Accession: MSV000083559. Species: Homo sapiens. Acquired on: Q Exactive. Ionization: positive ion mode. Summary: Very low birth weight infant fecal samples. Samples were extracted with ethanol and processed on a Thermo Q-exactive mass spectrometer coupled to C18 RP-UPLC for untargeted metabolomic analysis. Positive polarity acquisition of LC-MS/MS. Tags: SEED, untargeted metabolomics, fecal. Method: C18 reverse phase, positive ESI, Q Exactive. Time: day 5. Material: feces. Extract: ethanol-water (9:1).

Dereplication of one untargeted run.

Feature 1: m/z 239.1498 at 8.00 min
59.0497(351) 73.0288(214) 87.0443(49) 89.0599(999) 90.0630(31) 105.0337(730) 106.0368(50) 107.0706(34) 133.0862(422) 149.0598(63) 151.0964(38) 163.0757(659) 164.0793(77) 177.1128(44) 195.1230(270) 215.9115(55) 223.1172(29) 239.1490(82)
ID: The ion is C10H23O6+. Possibly formed in the source.
Peaks:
  239.1490 = C10H23O6+ precursor
  195.1230 = C8H19O5+ (C2H4O lost)
  177.1128 = C8H17O4+ (C2H6O2 lost)
  133.0862 = C6H13O3+
  105.0337 = C7H5O+
  89.0599 = C4H9O2+
  87.0443 = C4H7O2+
  73.0288 = C3H5O2+
  59.0497 = C3H7O+

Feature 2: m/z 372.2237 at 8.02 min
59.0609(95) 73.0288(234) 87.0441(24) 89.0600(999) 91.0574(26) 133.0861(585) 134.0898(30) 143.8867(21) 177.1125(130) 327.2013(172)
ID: Ion C15H34NO9+, likely [M+NH4]+ of C15H30O9; structure open.
Peaks:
  327.2013 = C14H31O8+ (CH3NO lost)
  177.1125 = C8H17O4+
  133.0861 = C6H13O3+
  89.0600 = C4H9O2+
  73.0288 = C3H5O2+
Candidates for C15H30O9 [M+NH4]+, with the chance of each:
  0.22 O=COCCOCCOCCOCCOCCOCCOCCO (in silico)
  0.05 O=C(O)CCOCCOCCOCCOCCOCCOCCO
  0.73 something else

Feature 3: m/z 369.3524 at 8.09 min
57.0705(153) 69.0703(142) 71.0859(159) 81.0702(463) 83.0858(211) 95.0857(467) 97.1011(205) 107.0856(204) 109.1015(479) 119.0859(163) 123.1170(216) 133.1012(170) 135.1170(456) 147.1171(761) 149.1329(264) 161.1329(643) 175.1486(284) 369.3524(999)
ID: The ion is C27H45+.
Peaks:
  369.3524 = C27H45+ precursor
  175.1486 = C13H19+
  161.1329 = C12H17+
  149.1329 = C11H17+
  147.1171 = C11H15+
  135.1170 = C10H15+
  133.1012 = C10H13+
  123.1170 = C9H15+
  119.0859 = C9H11+
  109.1015 = C8H13+
  107.0856 = C8H11+
  97.1011 = C7H13+
  95.0857 = C7H11+
  83.0858 = C6H11+
  81.0702 = C6H9+
  71.0859 = C5H11+
  69.0703 = C5H9+
  57.0705 = C4H9+

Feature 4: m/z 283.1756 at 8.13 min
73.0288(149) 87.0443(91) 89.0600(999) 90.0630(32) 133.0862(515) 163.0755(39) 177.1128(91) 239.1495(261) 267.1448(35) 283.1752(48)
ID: Putatively Hexaethylene glycol (C12H26O7, [M+H]+): OCCOCCOCCOCCOCCOCCO.
Peaks:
  283.1752 = C12H27O7+ precursor
  239.1495 = C10H23O6+ (C2H4O lost)
  177.1128 = C8H17O4+
  133.0862 = C6H13O3+
  89.0600 = C4H9O2+
  87.0443 = C4H7O2+

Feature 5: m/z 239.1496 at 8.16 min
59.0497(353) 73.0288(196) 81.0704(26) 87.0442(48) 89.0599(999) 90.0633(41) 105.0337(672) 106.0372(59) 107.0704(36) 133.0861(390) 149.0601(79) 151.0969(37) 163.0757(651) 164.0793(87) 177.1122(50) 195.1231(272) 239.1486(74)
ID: The ion is C10H23O6+. Possibly formed in the source.
Peaks:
  239.1486 = C10H23O6+ precursor
  195.1231 = C8H19O5+ (C2H4O lost)
  177.1122 = C8H17O4+ (C2H6O2 lost)
  133.0861 = C6H13O3+
  105.0337 = C7H5O+
  89.0599 = C4H9O2+
  87.0442 = C4H7O2+
  73.0288 = C3H5O2+
  59.0497 = C3H7O+

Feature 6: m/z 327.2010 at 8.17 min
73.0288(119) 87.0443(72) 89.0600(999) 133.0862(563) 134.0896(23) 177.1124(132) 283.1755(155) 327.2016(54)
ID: The ion is C14H31O8+.
Peaks:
  327.2016 = C14H31O8+ precursor
  283.1755 = C12H27O7+ (C2H4O lost)
  177.1124 = C8H17O4+
  133.0862 = C6H13O3+
  89.0600 = C4H9O2+
  87.0443 = C4H7O2+
  73.0288 = C3H5O2+

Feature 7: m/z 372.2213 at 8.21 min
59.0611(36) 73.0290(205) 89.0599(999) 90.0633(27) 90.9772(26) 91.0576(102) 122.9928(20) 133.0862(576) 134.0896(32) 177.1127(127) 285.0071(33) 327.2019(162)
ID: Ion C15H34NO9+, likely [M+NH4]+ of C15H30O9; structure open.
Peaks:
  327.2019 = C14H31O8+ (CH3NO lost)
  177.1127 = C8H17O4+
  133.0862 = C6H13O3+
  89.0599 = C4H9O2+
  73.0290 = C3H5O2+
Candidates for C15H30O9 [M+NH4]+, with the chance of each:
  0.22 O=COCCOCCOCCOCCOCCOCCOCCO (in silico)
  0.05 O=C(O)CCOCCOCCOCCOCCOCCOCCO
  0.73 something else

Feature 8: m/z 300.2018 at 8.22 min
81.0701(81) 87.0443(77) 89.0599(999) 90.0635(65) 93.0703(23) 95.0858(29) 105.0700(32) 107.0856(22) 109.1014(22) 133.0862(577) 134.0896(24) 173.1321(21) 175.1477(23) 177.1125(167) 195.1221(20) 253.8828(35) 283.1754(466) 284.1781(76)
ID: C12H26O7, seen as [M+NH4]+; assigned to Hexaethylene glycol, OCCOCCOCCOCCOCCOCCO.
Peaks:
  283.1754 = C12H27O7+ (NH3 lost)
  133.0862 = C6H13O3+
  89.0599 = C4H9O2+
  87.0443 = C4H7O2+
  81.0701 = C6H9+
Candidates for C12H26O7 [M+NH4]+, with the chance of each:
  0.92 Hexaethylene glycol, OCCOCCOCCOCCOCCOCCO
  0.08 something else

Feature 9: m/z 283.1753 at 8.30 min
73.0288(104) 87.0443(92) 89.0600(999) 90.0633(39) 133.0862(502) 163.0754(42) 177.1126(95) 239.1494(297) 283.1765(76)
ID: [M+H]+, C12H26O7, OCCOCCOCCOCCOCCOCCO, Hexaethylene glycol [level 2].
Peaks:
  283.1765 = C12H27O7+ precursor
  239.1494 = C10H23O6+ (C2H4O lost)
  177.1126 = C8H17O4+
  133.0862 = C6H13O3+
  89.0600 = C4H9O2+
  87.0443 = C4H7O2+

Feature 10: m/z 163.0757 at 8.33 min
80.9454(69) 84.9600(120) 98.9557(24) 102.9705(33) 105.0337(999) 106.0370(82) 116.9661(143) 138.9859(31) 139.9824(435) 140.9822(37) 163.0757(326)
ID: The ion is C10H11O2+. Possibly formed in the source.
Peaks:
  163.0757 = C10H11O2+ precursor
  105.0337 = C7H5O+ (C3H6O lost)

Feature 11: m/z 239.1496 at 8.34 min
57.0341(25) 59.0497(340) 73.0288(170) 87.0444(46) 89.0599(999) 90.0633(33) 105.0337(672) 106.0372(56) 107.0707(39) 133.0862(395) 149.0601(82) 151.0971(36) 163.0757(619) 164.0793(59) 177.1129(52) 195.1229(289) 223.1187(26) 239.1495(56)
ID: The ion is C10H23O6+. Likely class: Organooxygen compounds. Possibly formed in the source.
Peaks:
  239.1495 = C10H23O6+ precursor
  195.1229 = C8H19O5+ (C2H4O lost)
  177.1129 = C8H17O4+ (C2H6O2 lost)
  133.0862 = C6H13O3+
  105.0337 = C7H5O+
  89.0599 = C4H9O2+
  87.0444 = C4H7O2+
  73.0288 = C3H5O2+
  59.0497 = C3H7O+

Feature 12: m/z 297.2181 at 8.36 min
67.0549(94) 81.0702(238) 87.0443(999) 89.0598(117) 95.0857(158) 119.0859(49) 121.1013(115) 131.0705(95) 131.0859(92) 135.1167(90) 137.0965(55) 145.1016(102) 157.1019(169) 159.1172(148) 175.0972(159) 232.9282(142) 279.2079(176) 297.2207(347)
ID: C16H29N2O3+ fits the precursor and fragments; [M+H]+ of C16H28N2O3. Structure not assigned.
Peaks:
  297.2207 = C16H29N2O3+ precursor
  279.2079 = C16H27N2O2+ (H2O lost)
  159.1172 = C12H15+
  157.1019 = C12H13+
  145.1016 = C11H13+
  137.0965 = C9H13O+
  135.1167 = C10H15+
  131.0859 = C10H11+
  131.0705 = C6H11O3+
  121.1013 = C9H13+
  119.0859 = C9H11+
  95.0857 = C7H11+
  87.0443 = C4H7O2+
  81.0702 = C6H9+
  67.0549 = C5H7+

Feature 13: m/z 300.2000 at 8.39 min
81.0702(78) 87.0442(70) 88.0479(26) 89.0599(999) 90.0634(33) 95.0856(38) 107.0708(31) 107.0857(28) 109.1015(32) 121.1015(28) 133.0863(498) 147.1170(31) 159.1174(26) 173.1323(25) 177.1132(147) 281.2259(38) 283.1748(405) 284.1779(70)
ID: C12H26O7, seen as [M+NH4]+; assigned to Hexaethylene glycol, OCCOCCOCCOCCOCCOCCO.
Peaks:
  283.1748 = C12H27O7+ (NH3 lost)
  133.0863 = C6H13O3+
  89.0599 = C4H9O2+
  87.0442 = C4H7O2+
  81.0702 = C6H9+
Candidates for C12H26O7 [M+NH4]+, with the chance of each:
  0.91 Hexaethylene glycol, OCCOCCOCCOCCOCCOCCO
  0.09 something else

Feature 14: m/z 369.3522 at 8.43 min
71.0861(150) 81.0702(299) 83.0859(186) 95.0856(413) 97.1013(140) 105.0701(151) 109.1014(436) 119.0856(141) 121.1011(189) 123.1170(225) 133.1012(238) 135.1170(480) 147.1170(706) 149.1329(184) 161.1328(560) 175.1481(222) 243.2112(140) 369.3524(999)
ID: The ion is C27H45+. Likely class: Steroids and steroid derivatives.
Peaks:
  369.3524 = C27H45+ precursor
  243.2112 = C18H27+
  175.1481 = C13H19+
  161.1328 = C12H17+
  149.1329 = C11H17+
  147.1170 = C11H15+
  135.1170 = C10H15+
  133.1012 = C10H13+
  123.1170 = C9H15+
  121.1011 = C9H13+
  119.0856 = C9H11+
  109.1014 = C8H13+
  105.0701 = C8H9+
  97.1013 = C7H13+
  95.0856 = C7H11+
  83.0859 = C6H11+
  81.0702 = C6H9+
  71.0861 = C5H11+

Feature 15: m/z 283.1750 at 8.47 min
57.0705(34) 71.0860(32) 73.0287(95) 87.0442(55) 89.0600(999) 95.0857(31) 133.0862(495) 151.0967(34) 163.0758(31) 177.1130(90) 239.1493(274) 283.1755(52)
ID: [M+H]+ of Hexaethylene glycol (C12H26O7); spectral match. OCCOCCOCCOCCOCCOCCO Isomers are not excluded.
Peaks:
  283.1755 = C12H27O7+ precursor
  239.1493 = C10H23O6+ (C2H4O lost)
  177.1130 = C8H17O4+
  151.0967 = C6H15O4+
  133.0862 = C6H13O3+
  89.0600 = C4H9O2+
  87.0442 = C4H7O2+

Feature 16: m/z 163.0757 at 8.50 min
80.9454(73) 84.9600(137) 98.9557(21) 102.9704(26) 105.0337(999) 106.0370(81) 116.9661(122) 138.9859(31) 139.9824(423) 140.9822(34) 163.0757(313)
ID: The ion is C10H11O2+. Possibly formed in the source.
Peaks:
  163.0757 = C10H11O2+ precursor
  105.0337 = C7H5O+ (C3H6O lost)

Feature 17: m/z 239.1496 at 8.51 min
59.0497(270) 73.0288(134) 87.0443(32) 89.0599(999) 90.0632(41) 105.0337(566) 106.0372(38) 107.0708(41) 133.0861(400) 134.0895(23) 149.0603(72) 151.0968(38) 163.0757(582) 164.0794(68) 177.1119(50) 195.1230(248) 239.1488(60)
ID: The ion is C10H23O6+. Possibly formed in the source.
Peaks:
  239.1488 = C10H23O6+ precursor
  195.1230 = C8H19O5+ (C2H4O lost)
  177.1119 = C8H17O4+ (C2H6O2 lost)
  133.0861 = C6H13O3+
  107.0708 = C4H11O3+
  105.0337 = C7H5O+
  89.0599 = C4H9O2+
  73.0288 = C3H5O2+
  59.0497 = C3H7O+

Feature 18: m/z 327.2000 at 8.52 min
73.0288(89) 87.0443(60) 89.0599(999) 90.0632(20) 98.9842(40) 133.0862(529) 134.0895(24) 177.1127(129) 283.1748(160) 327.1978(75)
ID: The ion is C14H31O8+.
Peaks:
  283.1748 = C12H27O7+ (C2H4O lost)
  177.1127 = C8H17O4+
  133.0862 = C6H13O3+
  89.0599 = C4H9O2+
  87.0443 = C4H7O2+
  73.0288 = C3H5O2+

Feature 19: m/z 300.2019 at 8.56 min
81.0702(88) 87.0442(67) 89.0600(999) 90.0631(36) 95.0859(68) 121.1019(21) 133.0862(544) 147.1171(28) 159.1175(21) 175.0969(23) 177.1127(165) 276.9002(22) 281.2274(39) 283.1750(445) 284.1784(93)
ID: C12H26O7, seen as [M+NH4]+; assigned to Hexaethylene glycol, OCCOCCOCCOCCOCCOCCO.
Peaks:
  283.1750 = C12H27O7+ (NH3 lost)
  133.0862 = C6H13O3+
  95.0859 = C7H11+
  89.0600 = C4H9O2+
  87.0442 = C4H7O2+
  81.0702 = C6H9+
Candidates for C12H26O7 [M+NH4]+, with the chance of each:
  0.92 Hexaethylene glycol, OCCOCCOCCOCCOCCOCCO
  0.08 something else

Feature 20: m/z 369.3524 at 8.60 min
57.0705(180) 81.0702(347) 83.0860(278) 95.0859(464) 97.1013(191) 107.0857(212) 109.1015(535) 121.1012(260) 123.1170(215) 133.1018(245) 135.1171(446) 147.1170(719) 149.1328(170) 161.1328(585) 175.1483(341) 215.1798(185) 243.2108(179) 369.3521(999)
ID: The ion is C27H45+. Likely class: Steroids and steroid derivatives.
Peaks:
  369.3521 = C27H45+ precursor
  243.2108 = C18H27+
  215.1798 = C16H23+
  175.1483 = C13H19+
  161.1328 = C12H17+
  149.1328 = C11H17+
  147.1170 = C11H15+
  135.1171 = C10H15+
  133.1018 = C10H13+
  123.1170 = C9H15+
  121.1012 = C9H13+
  109.1015 = C8H13+
  107.0857 = C8H11+
  97.1013 = C7H13+
  95.0859 = C7H11+
  83.0860 = C6H11+
  81.0702 = C6H9+
  57.0705 = C4H9+

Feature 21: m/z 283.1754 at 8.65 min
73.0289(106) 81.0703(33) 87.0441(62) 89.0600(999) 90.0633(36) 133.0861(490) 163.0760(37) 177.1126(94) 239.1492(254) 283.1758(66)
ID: Level 2: Hexaethylene glycol | C12H26O7 | [M+H]+ | OCCOCCOCCOCCOCCOCCO Regioisomers cannot be ruled out by MS2.
Peaks:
  283.1758 = C12H27O7+ precursor
  239.1492 = C10H23O6+ (C2H4O lost)
  177.1126 = C8H17O4+
  133.0861 = C6H13O3+
  89.0600 = C4H9O2+
  87.0441 = C4H7O2+

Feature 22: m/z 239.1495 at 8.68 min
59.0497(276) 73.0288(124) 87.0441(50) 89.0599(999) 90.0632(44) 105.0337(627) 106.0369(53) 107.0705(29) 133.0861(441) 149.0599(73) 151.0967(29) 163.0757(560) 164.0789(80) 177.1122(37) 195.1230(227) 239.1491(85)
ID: The ion is C10H23O6+. Likely class: Organooxygen compounds. Possibly formed in the source.
Peaks:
  239.1491 = C10H23O6+ precursor
  195.1230 = C8H19O5+ (C2H4O lost)
  133.0861 = C6H13O3+
  105.0337 = C7H5O+
  89.0599 = C4H9O2+
  87.0441 = C4H7O2+
  73.0288 = C3H5O2+
  59.0497 = C3H7O+

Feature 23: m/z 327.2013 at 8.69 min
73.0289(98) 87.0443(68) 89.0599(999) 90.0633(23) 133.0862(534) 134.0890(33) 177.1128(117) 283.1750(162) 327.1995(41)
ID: [M+H]+ of C14H30O8: heptaethylene glycol, OCCOCCOCCOCCOCCOCCOCCO, or an isomer much like it.
Peaks:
  327.1995 = C14H31O8+ precursor
  283.1750 = C12H27O7+ (C2H4O lost)
  177.1128 = C8H17O4+
  133.0862 = C6H13O3+
  89.0599 = C4H9O2+
  87.0443 = C4H7O2+
  73.0289 = C3H5O2+
Candidates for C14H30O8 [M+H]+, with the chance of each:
  0.50 heptaethylene glycol, OCCOCCOCCOCCOCCOCCOCCO
  0.50 something else

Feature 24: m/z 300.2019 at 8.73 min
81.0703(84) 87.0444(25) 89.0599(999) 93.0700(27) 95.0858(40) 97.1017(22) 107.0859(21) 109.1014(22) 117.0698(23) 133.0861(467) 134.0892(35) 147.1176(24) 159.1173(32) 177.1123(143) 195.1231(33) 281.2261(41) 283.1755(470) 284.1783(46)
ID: C12H26O7, seen as [M+NH4]+; assigned to Hexaethylene glycol, OCCOCCOCCOCCOCCOCCO.
Peaks:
  283.1755 = C12H27O7+ (NH3 lost)
  133.0861 = C6H13O3+
  95.0858 = C7H11+
  89.0599 = C4H9O2+
  81.0703 = C6H9+
Candidates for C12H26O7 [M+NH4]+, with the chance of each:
  0.92 Hexaethylene glycol, OCCOCCOCCOCCOCCOCCO
  0.08 something else

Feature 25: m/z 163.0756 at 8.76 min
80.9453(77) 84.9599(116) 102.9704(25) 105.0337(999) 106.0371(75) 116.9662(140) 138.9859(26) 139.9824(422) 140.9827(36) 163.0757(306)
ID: The ion is C10H11O2+.
Peaks:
  163.0757 = C10H11O2+ precursor
  105.0337 = C7H5O+ (C3H6O lost)
Candidates, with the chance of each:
  0.30 Benzoylacetone, CC(=O)CC(=O)c1ccccc1 as [M+H]+
  0.04 2-hydroxypropyl benzoate, CC(O)COC(=O)c1ccccc1 as [M+H-H2O]+
  0.66 something else

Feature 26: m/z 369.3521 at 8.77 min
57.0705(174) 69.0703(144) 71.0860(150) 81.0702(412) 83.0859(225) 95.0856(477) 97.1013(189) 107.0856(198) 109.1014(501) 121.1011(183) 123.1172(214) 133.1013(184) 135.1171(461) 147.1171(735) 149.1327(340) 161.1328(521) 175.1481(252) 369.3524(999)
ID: The ion is C27H45+. Likely class: Steroids and steroid derivatives.
Peaks:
  369.3524 = C27H45+ precursor
  175.1481 = C13H19+
  161.1328 = C12H17+
  149.1327 = C11H17+
  147.1171 = C11H15+
  135.1171 = C10H15+
  133.1013 = C10H13+
  123.1172 = C9H15+
  121.1011 = C9H13+
  109.1014 = C8H13+
  107.0856 = C8H11+
  97.1013 = C7H13+
  95.0856 = C7H11+
  83.0859 = C6H11+
  81.0702 = C6H9+
  71.0860 = C5H11+
  69.0703 = C5H9+
  57.0705 = C4H9+

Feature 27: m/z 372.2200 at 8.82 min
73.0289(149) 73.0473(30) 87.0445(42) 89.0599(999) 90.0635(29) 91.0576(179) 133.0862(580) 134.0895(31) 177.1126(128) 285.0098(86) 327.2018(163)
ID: Ion C15H34NO9+, likely [M+NH4]+ of C15H30O9; structure open. Likely class: Carboxylic acids and derivatives.
Peaks:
  327.2018 = C14H31O8+ (CH3NO lost)
  177.1126 = C8H17O4+
  133.0862 = C6H13O3+
  89.0599 = C4H9O2+
  87.0445 = C4H7O2+
  73.0289 = C3H5O2+
Candidates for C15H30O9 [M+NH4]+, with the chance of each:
  0.22 O=COCCOCCOCCOCCOCCOCCOCCO (in silico)
  0.05 O=C(O)CCOCCOCCOCCOCCOCCOCCO
  0.73 something else

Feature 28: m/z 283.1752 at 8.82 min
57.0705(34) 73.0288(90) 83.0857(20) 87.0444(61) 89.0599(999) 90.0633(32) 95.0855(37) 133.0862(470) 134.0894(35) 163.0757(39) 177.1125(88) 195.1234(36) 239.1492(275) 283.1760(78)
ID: Neutral formula C12H26O7 ([M+H]+); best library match Hexaethylene glycol, SMILES OCCOCCOCCOCCOCCOCCO.
Peaks:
  283.1760 = C12H27O7+ precursor
  239.1492 = C10H23O6+ (C2H4O lost)
  195.1234 = C8H19O5+ (C4H8O2 lost)
  177.1125 = C8H17O4+
  133.0862 = C6H13O3+
  89.0599 = C4H9O2+
  87.0444 = C4H7O2+

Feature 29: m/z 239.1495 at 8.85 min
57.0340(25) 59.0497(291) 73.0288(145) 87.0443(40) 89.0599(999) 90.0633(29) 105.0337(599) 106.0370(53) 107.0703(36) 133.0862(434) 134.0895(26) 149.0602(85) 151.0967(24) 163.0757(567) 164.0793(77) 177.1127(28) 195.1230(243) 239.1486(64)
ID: The ion is C10H23O6+. Possibly formed in the source.
Peaks:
  239.1486 = C10H23O6+ precursor
  195.1230 = C8H19O5+ (C2H4O lost)
  133.0862 = C6H13O3+
  105.0337 = C7H5O+
  89.0599 = C4H9O2+
  87.0443 = C4H7O2+
  73.0288 = C3H5O2+
  59.0497 = C3H7O+
